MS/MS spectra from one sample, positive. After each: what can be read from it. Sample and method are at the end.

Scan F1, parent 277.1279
105.0182 5 C3H5O4+
129.0182 8 C5H5O4+
133.0496 16 C5H9O4+
157.0496 100 C7H9O4+
203.0915 7 C9H15O5+ (loss of C3H6O2)
Result: Level 2: Triethyl citrate | C12H20O7 | [M+H]+ | CCOC(=O)CC(O)(CC(=O)OCC)C(=O)OCC. (Carboxylic acids and derivatives). Observed at 463 s.

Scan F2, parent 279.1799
59.0493 52 C3H7O+
87.0441 100 C4H7O2+
117.0910 8 C6H13O2+
129.0909 5 C7H13O2+
149.0233 7
Result: Likely formula C13H26O6 ([M+H]+, ion C13H27O6+). Confidence 0.81. Observed at 464 s.
Ranked candidates for C13H26O6 [M+H]+: CC(O)COC(C)COC(C)COC(C)COC=O (in silico): 11%; CC(COC(C)COC(C)COC(C)CO)OC=O (in silico): 3%; none of these: 86%

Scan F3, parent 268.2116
57.0701 5 C4H9+
73.0648 83 C4H9O+
89.0597 53 C4H9O2+
101.0961 5 C6H13O+
117.0910 100 C6H13O2+
133.0859 18 C6H13O3+
145.1223 7 C8H17O2+
161.1173 19
177.1121 5
195.1228 7 C8H19O5+ (loss of C4H11N)
251.1852 49 C12H27O5+ (loss of NH3)
Result: Likely formula C12H26O5 ([M+NH4]+, ion C12H30NO5+). Class: Organooxygen compounds. Confidence 0.99. Observed at 464 s.
Ranked candidates for C12H26O5 [M+NH4]+: Tetraethyleneglycol monobutyl ether, CCCCOCCOCCOCCOCCO: 10%; 3,6,9,12,15-Pentaoxaheptadecane, CCOCCOCCOCCOCCOCC: 5%; none of these: 85%

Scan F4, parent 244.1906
69.0699 4 C5H9+
81.0699 8 C6H9+
83.0855 8 C6H11+
95.0855 7 C7H11+
97.1012 5 C7H13+
107.0855 6 C8H11+
121.1012 5 C9H13+
163.1481 11 C12H19+ (loss of CH7NO3)
180.1747 18 C12H22N+ (loss of CH2O2 + H2O)
181.1586 5 C12H21O+ (loss of CH5NO2)
198.1853 6 C12H24NO+ (loss of CH2O2)
209.1536 8 C13H21O2+ (loss of H2O + NH3)
226.1800 100 C13H24NO2+ (loss of H2O)
227.1639 5 C13H23O3+ (loss of NH3)
Result: Likely formula C13H25NO3 ([M+H]+, ion C13H26NO3+). Class: Fatty Acyls. Confidence 0.98. Observed at 464 s.
Ranked candidates for C13H25NO3 [M+H]+: 13-amino-13-oxotridecanoic acid, NC(=O)CCCCCCCCCCCC(=O)O (in silico): 21%; none of these: 79%

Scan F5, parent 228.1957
55.0545 18 C4H7+
67.0543 34 C5H7+
69.0699 20 C5H9+
81.0699 46 C6H9+
83.0855 40 C6H11+
93.0699 10 C7H9+
95.0855 100 C7H11+
97.0648 7 C6H9O+
97.1012 27 C7H13+
107.0855 8 C8H11+
109.1012 59 C8H13+
111.0804 10 C7H11O+
119.0855 13 C9H11+
123.1167 8 C9H15+
133.1012 16 C10H13+ (loss of C3H13NO2)
137.0961 8
147.1167 10 C11H15+ (loss of C2H11NO2)
151.1481 12 C11H19+ (loss of C2H7NO2)
175.1481 71 C13H19+ (loss of 2 H2O + NH3)
193.1587 36 C13H21O+ (loss of H2O + NH3)
211.1692 12 C13H23O2+ (loss of NH3)
228.1957 19 C13H26NO2+ (precursor)
Result: Ion formula C13H26NO2+; adduct and structure open. Class: Fatty Acyls. Confidence 1.00. Observed at 465 s.

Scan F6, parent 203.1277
55.0544 20 C4H7+
67.0543 7 C5H7+
69.0335 5 C4H5O+
69.0699 6 C5H9+
79.0542 7 C6H7+
81.0699 7 C6H9+
83.0855 27 C6H11+
93.0699 8 C7H9+
97.1012 69 C7H13+
107.0855 26 C8H11+ (loss of C2H8O4)
111.0804 5 C7H11O+ (loss of C3H8O3)
125.0961 100 C8H13O+ (loss of C2H6O3)
135.0804 18 C9H11O+ (loss of CH8O3)
153.0909 15 C9H13O2+ (loss of CH6O2)
157.1012 6
157.1223 9 C9H17O2+ (loss of CH2O2)
171.1016 5 C9H15O3+ (loss of CH4O)
175.1117 5
185.0960 9
189.1121 7 C9H17O4+ (loss of CH2)
203.1278 44 C10H19O4+ (precursor)
Result: Ion formula C10H19O4+; adduct and structure open. May be an in-source fragment. Confidence 1.00. Observed at 466 s.

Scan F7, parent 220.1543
55.0545 6 C4H7+
83.0855 8 C6H11+
95.0492 11 C6H7O+
96.0525 10
97.1012 24 C7H13+
104.0341 5
107.0855 10 C8H11+
125.0961 40 C8H13O+ (loss of C2H9NO3)
135.0804 9 C9H11O+ (loss of CH11NO3)
141.0005 9
142.0040 10
153.0910 10 C9H13O2+ (loss of CH9NO2)
157.1224 5 C9H17O2+ (loss of CH5NO2)
189.1121 5 C9H17O4+ (loss of CH5N)
202.1222 5
203.1278 100 C10H19O4+ (loss of NH3)
Result: Likely formula C10H18O4 ([M+NH4]+, ion C10H22NO4+). Confidence 0.94. Observed at 466 s.
Ranked candidates for C10H18O4 [M+NH4]+: COC(=O)CCCCCCCC(=O)O: 23%; Sebacic acid, O=C(O)CCCCCCCCC(=O)O: 21%; none of these: 56%

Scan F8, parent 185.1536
55.0545 22 C4H7+
57.0337 30 C3H5O+
67.0543 53 C5H7+
69.0700 46 C5H9+
71.0492 62 C4H7O+
81.0699 46 C6H9+
83.0855 39 C6H11+
85.0648 40 C5H9O+
93.0699 48 C7H9+ (loss of C4H12O2)
95.0856 42 C7H11+ (loss of C4H10O2)
97.1012 26 C7H13+ (loss of C4H8O2)
107.0855 100 C8H11+ (loss of C3H10O2)
109.1012 87 C8H13+ (loss of C3H8O2)
121.1012 79 C9H13+ (loss of C2H8O2)
123.1168 49 C9H15+ (loss of C2H6O2)
125.0961 29 C8H13O+ (loss of C3H8O)
139.1118 53 C9H15O+ (loss of C2H6O)
149.0961 21
149.1325 57 C11H17+ (loss of 2 H2O)
167.1067 42
167.1431 42 C11H19O+ (loss of H2O)
185.1536 51 C11H21O2+ (precursor)
Result: Likely formula C11H20O2 ([M+H]+, ion C11H21O2+). Confidence 0.91. Observed at 466 s.

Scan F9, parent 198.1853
55.0545 19 C4H7+
57.0701 19 C4H9+
69.0700 24 C5H9+
72.0444 12 C3H6NO+
81.0699 25 C6H9+
83.0855 55 C6H11+
84.0443 13 C4H6NO+
93.0699 11 C7H9+
95.0855 27 C7H11+
97.0648 16 C6H9O+
97.1012 35 C7H13+
100.0757 17 C5H10NO+ (loss of C7H14)
107.0855 20 C8H11+ (loss of C4H13NO)
111.0804 15 C7H11O+ (loss of C5H13N)
114.0913 17 C6H12NO+ (loss of C6H12)
121.1012 19 C9H13+ (loss of C3H11NO)
138.0913 11
154.1227 22 C9H16NO+ (loss of C3H8)
163.1481 66 C12H19+ (loss of H2O + NH3)
180.1383 56
181.1587 40 C12H21O+ (loss of NH3)
198.1853 100 C12H24NO+ (precursor)
Result: Ion formula C12H24NO+; adduct and structure open. Confidence 1.00. Observed at 467 s.

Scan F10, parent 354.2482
59.0493 53 C3H7O+
87.0441 100 C4H7O2+
101.0597 5 C5H9O2+
117.0910 19 C6H13O2+
175.1329 7 C9H19O3+
309.2268 4 C15H33O6+ (loss of CH3NO)
337.2216 7 C16H33O7+ (loss of NH3)
Result: Likely formula C16H32O7 ([M+NH4]+, ion C16H36NO7+). Confidence 0.98. Observed at 467 s.
Ranked candidates for C16H32O7 [M+NH4]+: CC(O)COC(C)COC(C)COC(C)COC(C)COC=O (in silico): 11%; CC(COC(C)COC(C)COC(C)COC(C)CO)OC=O (in silico): 5%; none of these: 84%

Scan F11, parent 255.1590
57.0701 10 C4H9+
81.0699 4 C6H9+
95.0855 10 C7H11+
98.9841 15
107.0855 6 C8H11+
109.1012 19 C8H13+
111.0804 6 C7H11O+
121.1011 6 C9H13+
125.0961 5 C8H13O+
135.0804 4 C9H11O+
137.0961 8 C9H13O+
139.0753 12 C8H11O2+
149.1325 10 C11H17+
151.1481 8 C11H19+
167.1430 7 C11H19O+ (loss of C3H4O3)
191.1431 4 C13H19O+ (loss of CH2O2 + H2O)
191.1794 5
193.1587 4 C13H21O+ (loss of CH2O3)
195.1379 100 C12H19O2+ (loss of C2H4O2)
219.1743 4
237.1847 16
255.1586 20 C14H23O4+ (precursor)
Result: Ion formula C14H23O4+; adduct and structure open. Confidence 0.99. Observed at 467 s.

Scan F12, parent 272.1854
57.0701 7 C4H9+
95.0855 6 C7H11+
109.1012 14 C8H13+
137.0961 6 C9H13O+
139.0753 10 C8H11O2+
149.1325 7 C11H17+
151.1481 8 C11H19+
167.1431 5 C11H19O+
195.1380 100 C12H19O2+ (loss of C2H7NO2)
237.1847 16
255.1589 93 C14H23O4+ (loss of NH3)
255.1940 8
Result: Ion formula C14H26NO4+; adduct and structure open. Confidence 1.00. Observed at 468 s.

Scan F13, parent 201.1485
55.0544 17 C4H7+
57.0701 27 C4H9+
67.0543 47 C5H7+
69.0699 28 C5H9+
71.0491 29 C4H7O+
81.0699 100 C6H9+
83.0855 50 C6H11+
85.0648 17 C5H9O+
86.0964 16
93.0699 25 C7H9+
95.0855 76 C7H11+
105.0699 19 C8H9+ (loss of C3H12O3)
107.0855 21 C8H11+ (loss of C3H10O3)
109.1012 54 C8H13+ (loss of C3H8O3)
119.0855 29 C9H11+ (loss of C2H10O3)
123.1168 85 C9H15+ (loss of C2H6O3)
137.0961 28 C9H13O+ (loss of C2H8O2)
137.1324 32 C10H17+ (loss of CH2O2 + H2O)
141.1273 20 C9H17O+ (loss of C2H4O2)
145.1011 26
157.1336 61
159.1169 27
Result: Precursor ion composition C11H21O3+; no structure assigned. Observed at 468 s.

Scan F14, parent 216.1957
57.0701 13 C4H9+
69.0699 14 C5H9+
71.0492 13 C4H7O+
72.0445 10
81.0699 34 C6H9+
83.0855 20 C6H11+
85.0648 15 C5H9O+
93.0699 11 C7H9+
95.0855 24 C7H11+
96.0889 15
97.1012 12 C7H13+
107.0856 26 C8H11+
109.1012 14 C8H13+
121.1012 23 C9H13+ (loss of C3H13NO2)
123.1168 20 C9H15+ (loss of C3H11NO2)
163.1482 100 C12H19+ (loss of 2 H2O + NH3)
181.1587 29 C12H21O+ (loss of H2O + NH3)
198.1854 59 C12H24NO+ (loss of H2O)
199.0534 13
199.0966 15
199.1693 81 C12H23O2+ (loss of NH3)
216.1950 10 C12H26NO2+ (precursor)
Result: Ion formula C12H26NO2+; adduct and structure open. Confidence 1.00. Observed at 470 s.

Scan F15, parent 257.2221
71.0856 4 C5H11+
141.1387 32 C8H17N2+
142.1227 100 C8H16NO+
159.1492 44 C8H19N2O+ (loss of C6H10O)
257.2222 11 C14H29N2O2+ (precursor)
Result: Ion formula C14H29N2O2+; adduct and structure open. Class: Fatty Acyls. Confidence 0.98. Observed at 470 s.

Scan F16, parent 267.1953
59.0493 10
69.0699 14
81.0699 15 C6H9+
95.0855 26 C7H11+
107.0855 16 C8H11+
109.1012 17 C8H13+
119.0855 16 C9H11+
121.1011 15 C9H13+
133.1012 22 C10H13+
147.1168 23 C11H15+
161.1325 15 C12H17+
163.1481 20 C12H19+
173.1325 12 C13H17+ (loss of C3H10O3)
177.1638 11 C13H21+ (loss of C3H6O3)
189.1637 31 C14H21+ (loss of C2H6O3)
203.1794 22 C15H23+ (loss of CH2O2 + H2O)
207.1743 17 C14H23O+ (loss of C2H4O2)
213.1637 19 C16H21+ (loss of 3 H2O)
221.1899 17 C15H25O+ (loss of CH2O2)
231.1743 37 C16H23O+ (loss of 2 H2O)
249.1848 100 C16H25O2+ (loss of H2O)
267.1950 39 C16H27O3+ (precursor)
Result: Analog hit: 12,15-dihydroxy-7-methyl-8-oxabicyclo[11.3.0]hexadeca-2,10-dien-9-one | CC1CCCC=CC2CC(O)CC2C(O)C=CC(=O)O1 | [M+H-H2O]+ | delta +4.0313 | +H4. That gives C16H27O3+. The link is tentative. Observed at 470 s.

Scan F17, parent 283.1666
55.0545 19 C4H7+
57.0701 9 C4H9+
81.0699 5 C6H9+
91.0543 4 C7H7+
95.0855 7 C7H11+
98.9842 96 H4O4P+
109.1012 5 C8H13+
153.0312 100 C4H10O4P+
155.0468 7 C4H12O4P+
171.0417 22 C4H12O5P+
209.0938 10 C8H18O4P+ (loss of C4H10O)
227.1042 6 C8H20O5P+ (loss of C4H8)
265.1800 5
Result: Likely formula C12H27O5P ([M+H]+, ion C12H28O5P+). Class: Organic phosphoric acids and derivatives. Confidence 0.94. Observed at 471 s.
Ranked candidates for C12H27O5P [M+H]+: dibutyl 3-hydroxybutyl phosphate, CCCCOP(=O)(OCCCC)OCCC(C)O: 7%; CCCCOP(=O)(OCCCC)OCC(O)CC (in silico): 4%; none of these: 89%

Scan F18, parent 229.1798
55.0545 14 C4H7+
57.0701 22 C4H9+
67.0543 21 C5H7+
69.0700 37 C5H9+
71.0492 14 C4H7O+
81.0699 46 C6H9+
83.0855 26 C6H11+
95.0855 100 C7H11+
97.0649 10 C6H9O+
109.1012 38 C8H13+
115.0754 31 C6H11O2+
119.0856 9 C9H11+
121.1011 10 C9H13+
151.1481 41 C11H19+ (loss of C2H6O3)
161.1326 18 C12H17+ (loss of CH8O3)
165.1639 9 C12H21+ (loss of CH2O2 + H2O)
169.1587 9 C11H21O+ (loss of C2H4O2)
175.1482 11 C13H19+ (loss of 3 H2O)
179.1431 23 C12H19O+ (loss of CH6O2)
197.1537 11 C12H21O2+ (loss of CH4O)
215.1641 11 C12H23O3+ (loss of CH2)
229.1797 17 C13H25O3+ (precursor)
Result: Likely formula C13H24O3 ([M+H]+, ion C13H25O3+). Confidence 0.93. Observed at 471 s.

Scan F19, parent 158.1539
57.0701 12 C4H9+
71.0856 5 C5H11+ (loss of C4H9NO)
102.0913 27 C5H12NO+ (loss of C4H8)
158.1540 100 C9H20NO+ (precursor)
Result: Likely formula C9H19NO ([M+H]+, ion C9H20NO+). Confidence 0.92. Observed at 473 s.
Ranked candidates for C9H19NO [M+H]+: N,N-dibutylformamide, CCCCN(C=O)CCCC: 47%; N-tert-butyl-2,2-dimethylpropanamide, CC(C)(C)NC(=O)C(C)(C)C: 8%; N-butyl-N-(2-methylpropyl)formamide, CCCCN(C=O)CC(C)C: 4%; none of these: 41%

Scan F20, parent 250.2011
57.0701 23 C4H9+
58.0735 4
59.0493 100 C3H7O+
60.0527 30
117.0910 5 C6H13O2+
118.0942 4
171.1380 18 C10H19O2+ (loss of C2H9NO2)
Result: Likely formula C12H24O4 ([M+NH4]+, ion C12H28NO4+). Confidence 0.99. Observed at 474 s.

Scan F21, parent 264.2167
57.0701 13 C4H9+
59.0494 100 C3H7O+
97.0648 6 C6H9O+
115.0754 39 C6H11O2+
115.1118 24 C7H15O+
173.1536 7 C10H21O2+ (loss of C3H9NO2)
247.1903 10 C13H27O4+ (loss of NH3)
Result: Likely formula C13H26O4 ([M+NH4]+, ion C13H30NO4+). Confidence 0.95. Observed at 475 s.

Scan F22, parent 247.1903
57.0701 16 C4H9+
59.0494 100 C3H7O+
75.0441 4 C3H7O2+
97.0648 6 C6H9O+
115.0754 21 C6H11O2+
115.1117 7 C7H15O+
Result: Likely formula C13H26O4 ([M+H]+, ion C13H27O4+). Confidence 0.89. Observed at 475 s.

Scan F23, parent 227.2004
55.0545 17 C4H7+
57.0701 21 C4H9+
67.0543 19 C5H7+
69.0700 58 C5H9+
71.0492 18 C4H7O+
81.0699 43 C6H9+
83.0855 40 C6H11+
85.0648 22 C5H9O+
90.9767 72
93.0699 25 C7H9+
95.0855 100 C7H11+
97.1012 19 C7H13+
107.0855 36 C8H11+
109.1012 89 C8H13+
121.1012 52 C9H13+
123.1168 47 C9H15+
135.1168 52
149.1326 53 C11H17+ (loss of C3H10O2)
151.1482 67 C11H19+ (loss of C3H8O2)
191.1795 77 C14H23+ (loss of 2 H2O)
209.1536 25
227.2005 50 C14H27O2+ (precursor)
Result: Likely formula C14H26O2 ([M+H]+, ion C14H27O2+). Confidence 0.95. Observed at 475 s.

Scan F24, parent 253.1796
57.0701 100 C4H9+
81.0699 14 C6H9+
95.0855 28 C7H11+
107.0855 12 C8H11+
109.1011 11 C8H13+
111.0804 14 C7H11O+
119.0855 11 C9H11+
121.1012 9 C9H13+
123.1168 35 C9H15+
125.0960 10 C8H13O+
133.1012 16 C10H13+
139.0753 14 C8H11O2+
149.1325 12 C11H17+
151.1117 44 C10H15O+
153.0910 28 C9H13O2+
157.0859 14 C8H13O3+ (loss of C7H12)
189.1637 44 C14H21+ (loss of CH2O2 + H2O)
197.1172 22 C11H17O3+ (loss of C4H8)
207.1743 18 C14H23O+ (loss of CH2O2)
235.1116 7
235.1691 41 C15H23O2+ (loss of H2O)
253.1796 44 C15H25O3+ (precursor)
Result: Ion formula C15H25O3+; adduct and structure open. Confidence 1.00. Observed at 476 s.

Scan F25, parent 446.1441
149.0233 18 C8H5O3+
193.0495 24 C10H9O4+
237.0755 6 C12H13O5+
341.0652 6 C18H13O7+
385.0914 31 C20H17O8+ (loss of C2H7NO)
429.1178 100 C22H21O9+ (loss of NH3)
Result: Likely formula C22H20O9 ([M+NH4]+, ion C22H24NO9+). Class: Carboxylic acids and derivatives. Confidence 0.97. Observed at 476 s.
Ranked candidates for C22H20O9 [M+NH4]+: O=C1OCCOCCOC(=O)c2ccc(cc2)C(=O)OCCOC(=O)c2ccc1cc2: 26%; O=C1OCCOCCOC(=O)c2cccc(c2)C(=O)OCCOC(=O)c2cccc1c2: 12%; O=C1OCCOCCOC(=O)c2ccccc2C(=O)OCCOC(=O)c2ccccc21: 9%; none of these: 53%

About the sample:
Instrument: Q Exactive HF
Method: reverse phase, positive mode, data dependent acquisition, Q Exactive HF
Run type: pooled QC
Title: Komagataella phaffii metabolites RP MeOH
Keywords: yeast, RP, metabolites
